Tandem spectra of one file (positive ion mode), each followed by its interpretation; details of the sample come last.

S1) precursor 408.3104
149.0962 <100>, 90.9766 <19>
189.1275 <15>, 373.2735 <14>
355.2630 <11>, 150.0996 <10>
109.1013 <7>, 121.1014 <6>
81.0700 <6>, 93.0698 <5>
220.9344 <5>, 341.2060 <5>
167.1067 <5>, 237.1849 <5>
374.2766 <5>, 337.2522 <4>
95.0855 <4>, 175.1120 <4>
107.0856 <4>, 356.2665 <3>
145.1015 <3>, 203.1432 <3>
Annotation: C24H42NO4+; most likely C24H38O4 as [M+NH4]+. No structure assigned. Confidence 0.97. Retention 311 s.
Assigned peaks: 373.2735 = C24H37O3+ | 355.2630 = C24H35O2+ | 337.2522 = C24H33O+ | 237.1849 = C15H25O2+ | 189.1275 = C13H17O+ | 167.1067 = C10H15O2+ | 149.0962 = C10H13O+ | 121.1014 = C9H13+ | 109.1013 = C8H13+ | 95.0855 = C7H11+ | 93.0698 = C7H9+ | 81.0700 = C6H9+

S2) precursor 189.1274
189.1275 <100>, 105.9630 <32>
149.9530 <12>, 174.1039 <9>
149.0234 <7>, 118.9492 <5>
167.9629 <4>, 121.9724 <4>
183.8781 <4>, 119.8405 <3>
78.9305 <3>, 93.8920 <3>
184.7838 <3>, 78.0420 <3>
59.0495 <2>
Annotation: No annotation. Retention 316 s.

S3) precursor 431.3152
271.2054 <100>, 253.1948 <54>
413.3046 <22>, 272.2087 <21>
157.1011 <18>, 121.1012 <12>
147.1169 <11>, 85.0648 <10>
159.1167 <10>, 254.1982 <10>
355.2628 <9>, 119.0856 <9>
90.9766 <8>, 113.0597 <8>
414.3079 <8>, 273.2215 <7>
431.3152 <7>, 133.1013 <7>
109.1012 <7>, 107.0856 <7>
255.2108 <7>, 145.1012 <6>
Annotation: Ion formula C27H43O4+; adduct and structure open. Confidence 1.00. Retention 333 s.
Assigned peaks: 431.3152 = C27H43O4+ (precursor) | 413.3046 = C27H41O3+ | 355.2628 = C24H35O2+ | 273.2215 = C19H29O+ | 271.2054 = C19H27O+ | 255.2108 = C19H27+ | 253.1948 = C19H25+ | 159.1167 = C12H15+ | 157.1011 = C12H13+ | 147.1169 = C11H15+ | 145.1012 = C11H13+ | 133.1013 = C10H13+ | 121.1012 = C9H13+ | 119.0856 = C9H11+ | 113.0597 = C6H9O2+ | 109.1012 = C8H13+ | 107.0856 = C8H11+ | 85.0648 = C5H9O+

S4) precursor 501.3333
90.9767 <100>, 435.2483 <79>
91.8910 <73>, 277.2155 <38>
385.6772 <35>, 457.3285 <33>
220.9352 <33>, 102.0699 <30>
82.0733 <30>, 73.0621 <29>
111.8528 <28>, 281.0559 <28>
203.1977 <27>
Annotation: No annotation. Retention 362 s.

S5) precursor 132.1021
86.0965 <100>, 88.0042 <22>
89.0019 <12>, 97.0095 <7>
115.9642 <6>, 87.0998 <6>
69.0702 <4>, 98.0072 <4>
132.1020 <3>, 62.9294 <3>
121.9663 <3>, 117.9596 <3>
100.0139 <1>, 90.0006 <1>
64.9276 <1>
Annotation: C6H14NO2+; most likely C6H13NO2 as [M+H]+. No structure assigned. Likely class: Carboxylic acids and derivatives. Confidence 1.00. Retention 363 s.
Assigned peaks: 132.1020 = C6H14NO2+ (precursor) | 86.0965 = C5H12N+
Structure candidates for C6H13NO2 [M+H]+, most likely first: Leucine, CC(C)CC(N)C(=O)O: 13% | Isoleucine, CCC(C)C(N)C(=O)O: 6% | Norleucine, CCCCC(N)C(=O)O: 4% | none of these: 77%

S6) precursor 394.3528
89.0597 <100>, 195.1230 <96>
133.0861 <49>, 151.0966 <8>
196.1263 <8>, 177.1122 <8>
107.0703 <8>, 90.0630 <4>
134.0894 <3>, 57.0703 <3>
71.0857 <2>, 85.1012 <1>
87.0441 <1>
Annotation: C21H48NO5+; most likely C21H44O5 as [M+NH4]+. No structure assigned. Likely class: Organooxygen compounds. Confidence 0.98. Retention 378 s.
Assigned peaks: 195.1230 = C8H19O5+ | 151.0966 = C6H15O4+ | 107.0703 = C4H11O3+
Structure candidates for C21H44O5 [M+NH4]+, most likely first: 2-[2-[2-(2-tridecoxyethoxy)ethoxy]ethoxy]ethanol, CCCCCCCCCCCCCOCCOCCOCCOCCO: 13% | 2-[2-[2-(2-tridecan-7-yloxyethoxy)ethoxy]ethoxy]ethanol, CCCCCCC(CCCCCC)OCCOCCOCCOCCO: 6% | CCCCCCCCCCCC(C)OCCOCCOCCOCCO (in silico): 4% | none of these: 77%

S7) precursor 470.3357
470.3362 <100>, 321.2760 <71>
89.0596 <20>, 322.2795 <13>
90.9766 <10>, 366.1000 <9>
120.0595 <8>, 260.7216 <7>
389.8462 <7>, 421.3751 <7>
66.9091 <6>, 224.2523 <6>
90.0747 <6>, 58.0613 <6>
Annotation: Not annotated. Retention 382 s.

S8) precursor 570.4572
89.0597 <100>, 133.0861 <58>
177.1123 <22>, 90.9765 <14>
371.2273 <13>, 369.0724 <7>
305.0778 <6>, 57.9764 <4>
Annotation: C29H64NO9+; most likely C29H60O9 as [M+NH4]+. No structure assigned. Likely class: Organooxygen compounds. Confidence 0.94. Retention 384 s.
Assigned peaks: 371.2273 = C16H35O9+ | 177.1123 = C8H17O4+ | 133.0861 = C6H13O3+ | 89.0597 = C4H9O2+
Structure candidates for C29H60O9 [M+NH4]+, most likely first: CCCCCCCCCCCC(C)OCCOCCOCCOCCOCCOCCOCCOCCO: 26% | CCCCCCCCCCCCCOCCOCCOCCOCCOCCOCCOCCOCCO: 14% | CCCCCCCCCCC(CC)OCCOCCOCCOCCOCCOCCOCCOCCO (in silico): 4% | CCCCCCC(CCCCCC)OCCOCCOCCOCCOCCOCCOCCOCCO (in silico): 3% | none of these: 53%

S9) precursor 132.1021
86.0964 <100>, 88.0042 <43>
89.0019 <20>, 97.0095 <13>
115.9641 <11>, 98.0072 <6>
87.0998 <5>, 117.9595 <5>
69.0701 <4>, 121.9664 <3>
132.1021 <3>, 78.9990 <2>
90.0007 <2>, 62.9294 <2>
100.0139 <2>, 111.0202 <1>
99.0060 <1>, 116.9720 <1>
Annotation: C6H14NO2+; most likely C6H13NO2 as [M+H]+. No structure assigned. Confidence 0.99. Retention 385 s.
Assigned peaks: 132.1021 = C6H14NO2+ (precursor) | 86.0964 = C5H12N+
Structure candidates for C6H13NO2 [M+H]+, most likely first: Leucine, CC(C)CC(N)C(=O)O: 13% | Isoleucine, CCC(C)C(N)C(=O)O: 6% | Norleucine, CCCCC(N)C(=O)O: 4% | none of these: 77%

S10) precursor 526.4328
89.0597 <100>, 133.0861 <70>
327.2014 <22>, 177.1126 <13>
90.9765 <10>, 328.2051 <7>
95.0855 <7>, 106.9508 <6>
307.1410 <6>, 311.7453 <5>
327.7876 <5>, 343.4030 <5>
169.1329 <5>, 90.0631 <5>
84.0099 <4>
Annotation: C27H60NO8+; most likely C27H56O8 as [M+NH4]+. No structure assigned. Likely class: Organooxygen compounds. Confidence 0.95. Retention 386 s.
Assigned peaks: 327.2014 = C14H31O8+ | 95.0855 = C7H11+
Structure candidates for C27H56O8 [M+NH4]+, most likely first: CCCCCCCCCCCCCOCCOCCOCCOCCOCCOCCOCCO: 19% | CCCCCCCCCCCC(C)OCCOCCOCCOCCOCCOCCOCCO (in silico): 10% | none of these: 71%

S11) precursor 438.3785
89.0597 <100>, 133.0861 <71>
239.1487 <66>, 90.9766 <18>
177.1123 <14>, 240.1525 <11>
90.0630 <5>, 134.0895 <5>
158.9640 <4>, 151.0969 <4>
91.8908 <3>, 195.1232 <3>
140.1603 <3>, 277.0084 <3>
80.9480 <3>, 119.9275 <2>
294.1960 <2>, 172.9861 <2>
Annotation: C23H52NO6+; most likely C23H48O6 as [M+NH4]+. No structure assigned. Confidence 0.90. Retention 387 s.
Assigned peaks: 239.1487 = C10H23O6+
Structure candidates for C23H48O6 [M+NH4]+, most likely first: 2-[2-[2-[2-(2-tridecoxyethoxy)ethoxy]ethoxy]ethoxy]ethanol, CCCCCCCCCCCCCOCCOCCOCCOCCOCCO: 13% | CCCCCCCCCCCC(C)OCCOCCOCCOCCOCCO (in silico): 8% | CCCCCCCC(CCCCC)OCCOCCOCCOCCOCCO: 3% | none of these: 76%

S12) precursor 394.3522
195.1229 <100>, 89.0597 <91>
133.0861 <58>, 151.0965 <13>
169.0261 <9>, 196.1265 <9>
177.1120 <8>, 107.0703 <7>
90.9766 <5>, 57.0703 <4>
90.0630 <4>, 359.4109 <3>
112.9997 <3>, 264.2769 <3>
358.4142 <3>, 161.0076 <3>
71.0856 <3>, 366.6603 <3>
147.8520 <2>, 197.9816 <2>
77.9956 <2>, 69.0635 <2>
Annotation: C21H48NO5+; most likely C21H44O5 as [M+NH4]+. No structure assigned. Confidence 0.98. Retention 388 s.
Assigned peaks: 195.1229 = C8H19O5+ | 151.0965 = C6H15O4+ | 107.0703 = C4H11O3+ | 57.0703 = C4H9+
Structure candidates for C21H44O5 [M+NH4]+, most likely first: 2-[2-[2-(2-tridecoxyethoxy)ethoxy]ethoxy]ethanol, CCCCCCCCCCCCCOCCOCCOCCOCCO: 13% | 2-[2-[2-(2-tridecan-7-yloxyethoxy)ethoxy]ethoxy]ethanol, CCCCCCC(CCCCCC)OCCOCCOCCOCCO: 6% | CCCCCCCCCCCC(C)OCCOCCOCCOCCO (in silico): 4% | none of these: 77%

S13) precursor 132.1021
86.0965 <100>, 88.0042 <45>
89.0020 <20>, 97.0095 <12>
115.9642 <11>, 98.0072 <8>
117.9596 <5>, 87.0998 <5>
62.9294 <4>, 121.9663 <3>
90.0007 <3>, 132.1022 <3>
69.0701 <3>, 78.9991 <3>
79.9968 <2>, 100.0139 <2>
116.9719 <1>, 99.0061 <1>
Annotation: C6H14NO2+; most likely C6H13NO2 as [M+H]+. No structure assigned. Confidence 0.99. Retention 397 s.
Assigned peaks: 132.1022 = C6H14NO2+ (precursor) | 86.0965 = C5H12N+
Structure candidates for C6H13NO2 [M+H]+, most likely first: Leucine, CC(C)CC(N)C(=O)O: 13% | Isoleucine, CCC(C)C(N)C(=O)O: 6% | Norleucine, CCCCC(N)C(=O)O: 4% | none of these: 77%

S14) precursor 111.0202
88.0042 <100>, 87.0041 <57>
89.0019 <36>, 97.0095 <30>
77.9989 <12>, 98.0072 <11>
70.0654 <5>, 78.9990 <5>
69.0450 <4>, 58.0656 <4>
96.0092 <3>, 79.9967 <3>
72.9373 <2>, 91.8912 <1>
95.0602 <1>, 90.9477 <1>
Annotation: Unassigned. Retention 399 s.

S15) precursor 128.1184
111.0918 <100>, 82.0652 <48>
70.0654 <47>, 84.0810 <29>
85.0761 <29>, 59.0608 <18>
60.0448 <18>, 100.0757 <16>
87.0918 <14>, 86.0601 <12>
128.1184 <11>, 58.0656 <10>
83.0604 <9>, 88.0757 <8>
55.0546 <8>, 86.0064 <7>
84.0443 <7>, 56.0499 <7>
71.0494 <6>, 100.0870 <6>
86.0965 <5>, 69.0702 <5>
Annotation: C6H14N3+; most likely C6H13N3 as [M+H]+. No structure assigned. Confidence 0.77. Retention 404 s.
Assigned peaks: 128.1184 = C6H14N3+ (precursor) | 111.0918 = C6H11N2+ | 100.0870 = C4H10N3+ | 87.0918 = C4H11N2+ | 86.0965 = C5H12N+ | 85.0761 = C4H9N2+ | 84.0810 = C5H10N+ | 83.0604 = C4H7N2+ | 82.0652 = C5H8N+ | 70.0654 = C4H8N+ | 69.0702 = C5H9+ | 59.0608 = C2H7N2+ | 58.0656 = C3H8N+ | 56.0499 = C3H6N+ | 55.0546 = C4H7+

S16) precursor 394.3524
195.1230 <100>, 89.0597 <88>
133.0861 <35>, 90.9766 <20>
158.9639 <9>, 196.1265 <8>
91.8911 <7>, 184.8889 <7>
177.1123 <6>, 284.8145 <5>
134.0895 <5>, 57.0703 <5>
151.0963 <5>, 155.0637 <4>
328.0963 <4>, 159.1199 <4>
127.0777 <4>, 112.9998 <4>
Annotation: C21H48NO5+; most likely C21H44O5 as [M+NH4]+. No structure assigned. Confidence 0.96. Retention 411 s.
Assigned peaks: 195.1230 = C8H19O5+ | 151.0963 = C6H15O4+ | 57.0703 = C4H9+
Structure candidates for C21H44O5 [M+NH4]+, most likely first: 2-[2-[2-(2-tridecoxyethoxy)ethoxy]ethoxy]ethanol, CCCCCCCCCCCCCOCCOCCOCCOCCO: 13% | 2-[2-[2-(2-tridecan-7-yloxyethoxy)ethoxy]ethoxy]ethanol, CCCCCCC(CCCCCC)OCCOCCOCCOCCO: 6% | CCCCCCCCCCCC(C)OCCOCCOCCOCCO (in silico): 4% | none of these: 77%

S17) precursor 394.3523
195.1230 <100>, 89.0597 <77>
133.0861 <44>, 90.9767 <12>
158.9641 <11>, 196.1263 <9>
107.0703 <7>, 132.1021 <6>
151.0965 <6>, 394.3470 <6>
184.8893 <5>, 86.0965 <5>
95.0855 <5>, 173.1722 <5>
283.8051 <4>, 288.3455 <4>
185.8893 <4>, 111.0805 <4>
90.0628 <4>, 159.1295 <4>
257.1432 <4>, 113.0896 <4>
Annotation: C21H48NO5+; most likely C21H44O5 as [M+NH4]+. No structure assigned. Likely class: Organooxygen compounds. Confidence 0.95. Retention 422 s.
Assigned peaks: 195.1230 = C8H19O5+ | 151.0965 = C6H15O4+ | 111.0805 = C7H11O+ | 107.0703 = C4H11O3+ | 95.0855 = C7H11+
Structure candidates for C21H44O5 [M+NH4]+, most likely first: 2-[2-[2-(2-tridecoxyethoxy)ethoxy]ethoxy]ethanol, CCCCCCCCCCCCCOCCOCCOCCOCCO: 13% | 2-[2-[2-(2-tridecan-7-yloxyethoxy)ethoxy]ethoxy]ethanol, CCCCCCC(CCCCCC)OCCOCCOCCOCCO: 6% | CCCCCCCCCCCC(C)OCCOCCOCCOCCO (in silico): 4% | none of these: 77%

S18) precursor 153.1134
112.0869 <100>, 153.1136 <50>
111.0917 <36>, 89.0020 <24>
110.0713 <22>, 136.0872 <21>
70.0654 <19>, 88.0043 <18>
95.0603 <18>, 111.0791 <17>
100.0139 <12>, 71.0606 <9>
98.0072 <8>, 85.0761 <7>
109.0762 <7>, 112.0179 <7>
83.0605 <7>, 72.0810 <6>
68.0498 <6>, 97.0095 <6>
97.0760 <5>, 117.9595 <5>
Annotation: Ion formula C7H13N4+; adduct and structure open. Confidence 1.00. Retention 424 s.
Assigned peaks: 153.1136 = C7H13N4+ (precursor) | 136.0872 = C7H10N3+ | 112.0869 = C5H10N3+ | 111.0917 = C6H11N2+ | 110.0713 = C5H8N3+ | 109.0762 = C6H9N2+ | 97.0760 = C5H9N2+ | 95.0603 = C5H7N2+ | 85.0761 = C4H9N2+ | 83.0605 = C4H7N2+ | 72.0810 = C4H10N+ | 71.0606 = C3H7N2+ | 70.0654 = C4H8N+ | 68.0498 = C4H6N+

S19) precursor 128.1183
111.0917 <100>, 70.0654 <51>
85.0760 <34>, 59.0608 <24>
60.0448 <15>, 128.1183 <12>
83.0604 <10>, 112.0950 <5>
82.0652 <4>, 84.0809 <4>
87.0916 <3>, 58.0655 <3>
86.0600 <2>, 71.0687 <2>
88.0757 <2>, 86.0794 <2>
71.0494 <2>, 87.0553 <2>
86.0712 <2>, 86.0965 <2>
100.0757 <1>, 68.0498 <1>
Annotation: Ion formula C6H14N3+; adduct and structure open. Confidence 1.00. Retention 426 s.
Assigned peaks: 128.1183 = C6H14N3+ (precursor) | 111.0917 = C6H11N2+ | 85.0760 = C4H9N2+ | 83.0604 = C4H7N2+ | 82.0652 = C5H8N+ | 70.0654 = C4H8N+ | 59.0608 = C2H7N2+
Structure candidates for C6H13N3 [M+H]+, most likely first: 2-(2-methyl-4,5-dihydroimidazol-1-yl)ethanamine, CC1=NCCN1CCN: 10% | none of these: 90%

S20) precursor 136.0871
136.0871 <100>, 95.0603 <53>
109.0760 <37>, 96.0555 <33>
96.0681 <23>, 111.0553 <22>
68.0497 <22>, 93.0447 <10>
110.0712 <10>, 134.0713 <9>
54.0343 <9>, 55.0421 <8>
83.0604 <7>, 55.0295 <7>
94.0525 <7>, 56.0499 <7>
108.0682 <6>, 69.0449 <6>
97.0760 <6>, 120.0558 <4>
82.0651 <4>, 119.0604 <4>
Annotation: Ion formula C7H10N3+; adduct and structure open. Confidence 0.94. Retention 434 s.
Assigned peaks: 136.0871 = C7H10N3+ (precursor) | 120.0558 = C6H6N3+ | 119.0604 = C7H7N2+ | 110.0712 = C5H8N3+ | 109.0760 = C6H9N2+ | 108.0682 = C6H8N2+• | 97.0760 = C5H9N2+ | 96.0555 = C4H6N3+ | 95.0603 = C5H7N2+ | 94.0525 = C5H6N2+• | 93.0447 = C5H5N2+ | 83.0604 = C4H7N2+ | 82.0651 = C5H8N+ | 69.0449 = C3H5N2+ | 68.0497 = C4H6N+ | 56.0499 = C3H6N+ | 55.0295 = C2H3N2+ | 54.0343 = C3H4N+

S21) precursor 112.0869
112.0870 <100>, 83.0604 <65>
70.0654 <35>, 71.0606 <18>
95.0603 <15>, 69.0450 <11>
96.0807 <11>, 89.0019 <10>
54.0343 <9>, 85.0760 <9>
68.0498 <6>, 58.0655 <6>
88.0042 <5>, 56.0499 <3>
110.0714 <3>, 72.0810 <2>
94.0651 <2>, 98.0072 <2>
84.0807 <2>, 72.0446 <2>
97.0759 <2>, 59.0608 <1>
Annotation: Ion formula C5H10N3+; adduct and structure open. Confidence 1.00. Retention 436 s.
Assigned peaks: 112.0870 = C5H10N3+ (precursor) | 95.0603 = C5H7N2+ | 85.0760 = C4H9N2+ | 83.0604 = C4H7N2+ | 71.0606 = C3H7N2+ | 70.0654 = C4H8N+ | 69.0450 = C3H5N2+ | 68.0498 = C4H6N+ | 58.0655 = C3H8N+ | 56.0499 = C3H6N+ | 54.0343 = C3H4N+

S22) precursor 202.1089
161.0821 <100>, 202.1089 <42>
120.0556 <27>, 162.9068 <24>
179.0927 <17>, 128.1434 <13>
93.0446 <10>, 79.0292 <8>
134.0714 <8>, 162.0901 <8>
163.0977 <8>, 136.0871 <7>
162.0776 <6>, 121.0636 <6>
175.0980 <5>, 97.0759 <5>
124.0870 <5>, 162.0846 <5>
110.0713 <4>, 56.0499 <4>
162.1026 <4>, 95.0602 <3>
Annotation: Ion formula C10H12N5+; adduct and structure open. Confidence 0.98. Retention 436 s.
Assigned peaks: 202.1089 = C10H12N5+ (precursor) | 175.0980 = C9H11N4+ | 163.0977 = C8H11N4+ | 162.0776 = C7H8N5+ | 161.0821 = C8H9N4+ | 136.0871 = C7H10N3+ | 134.0714 = C7H8N3+ | 124.0870 = C6H10N3+ | 120.0556 = C6H6N3+ | 110.0713 = C5H8N3+ | 97.0759 = C5H9N2+ | 93.0446 = C5H5N2+ | 79.0292 = C4H3N2+

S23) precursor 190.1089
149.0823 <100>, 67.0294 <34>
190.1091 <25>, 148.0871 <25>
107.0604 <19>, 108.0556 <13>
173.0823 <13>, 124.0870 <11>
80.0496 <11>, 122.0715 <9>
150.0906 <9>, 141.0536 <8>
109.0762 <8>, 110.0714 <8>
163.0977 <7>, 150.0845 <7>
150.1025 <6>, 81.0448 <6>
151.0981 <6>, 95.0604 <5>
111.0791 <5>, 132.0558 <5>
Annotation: Ion formula C9H12N5+; adduct and structure open. Confidence 0.99. Retention 442 s.
Assigned peaks: 190.1091 = C9H12N5+ (precursor) | 173.0823 = C9H9N4+ | 163.0977 = C8H11N4+ | 151.0981 = C7H11N4+ | 150.1025 = C8H12N3+ | 149.0823 = C7H9N4+ | 148.0871 = C8H10N3+ | 132.0558 = C7H6N3+ | 124.0870 = C6H10N3+ | 122.0715 = C6H8N3+ | 110.0714 = C5H8N3+ | 109.0762 = C6H9N2+ | 108.0556 = C5H6N3+ | 107.0604 = C6H7N2+ | 95.0604 = C5H7N2+ | 81.0448 = C4H5N2+ | 80.0496 = C5H6N+ | 67.0294 = C3H3N2+

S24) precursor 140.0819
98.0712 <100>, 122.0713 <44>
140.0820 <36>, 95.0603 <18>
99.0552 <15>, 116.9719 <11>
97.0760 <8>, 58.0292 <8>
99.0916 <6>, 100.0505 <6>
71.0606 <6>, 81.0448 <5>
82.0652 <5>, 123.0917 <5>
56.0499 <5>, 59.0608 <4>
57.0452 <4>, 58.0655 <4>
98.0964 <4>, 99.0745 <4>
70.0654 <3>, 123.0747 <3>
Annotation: C6H10N3O+; most likely C6H9N3O as [M+H]+. No structure assigned. Confidence 0.85. Retention 444 s.
Assigned peaks: 140.0820 = C6H10N3O+ (precursor) | 122.0713 = C6H8N3+ | 100.0505 = C3H6N3O+ | 99.0552 = C4H7N2O+ | 98.0712 = C4H8N3+ | 97.0760 = C5H9N2+ | 95.0603 = C5H7N2+ | 82.0652 = C5H8N+ | 81.0448 = C4H5N2+ | 71.0606 = C3H7N2+ | 59.0608 = C2H7N2+ | 58.0655 = C3H8N+ | 58.0292 = C2H4NO+ | 57.0452 = C2H5N2+ | 56.0499 = C3H6N+

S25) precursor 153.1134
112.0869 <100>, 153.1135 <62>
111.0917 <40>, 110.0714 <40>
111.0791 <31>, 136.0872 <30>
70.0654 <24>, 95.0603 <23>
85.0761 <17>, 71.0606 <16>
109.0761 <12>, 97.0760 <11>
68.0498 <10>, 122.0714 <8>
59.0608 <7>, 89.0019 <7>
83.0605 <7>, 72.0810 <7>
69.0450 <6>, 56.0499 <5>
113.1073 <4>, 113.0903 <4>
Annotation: Ion formula C7H13N4+; adduct and structure open. Confidence 1.00. Retention 445 s.
Assigned peaks: 153.1135 = C7H13N4+ (precursor) | 136.0872 = C7H10N3+ | 122.0714 = C6H8N3+ | 113.1073 = C6H13N2+ | 112.0869 = C5H10N3+ | 111.0917 = C6H11N2+ | 110.0714 = C5H8N3+ | 109.0761 = C6H9N2+ | 97.0760 = C5H9N2+ | 95.0603 = C5H7N2+ | 85.0761 = C4H9N2+ | 83.0605 = C4H7N2+ | 72.0810 = C4H10N+ | 71.0606 = C3H7N2+ | 70.0654 = C4H8N+ | 69.0450 = C3H5N2+ | 68.0498 = C4H6N+ | 59.0608 = C2H7N2+ | 56.0499 = C3H6N+

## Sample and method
Source: Homo sapiens
MS platform: Q Exactive
Study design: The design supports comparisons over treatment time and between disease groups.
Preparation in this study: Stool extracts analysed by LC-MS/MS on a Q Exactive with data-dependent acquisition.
Clinical group: Crohn's disease
Time: week 4
Material: feces
Data set: Untargeted Metabolomics Samples UCSD
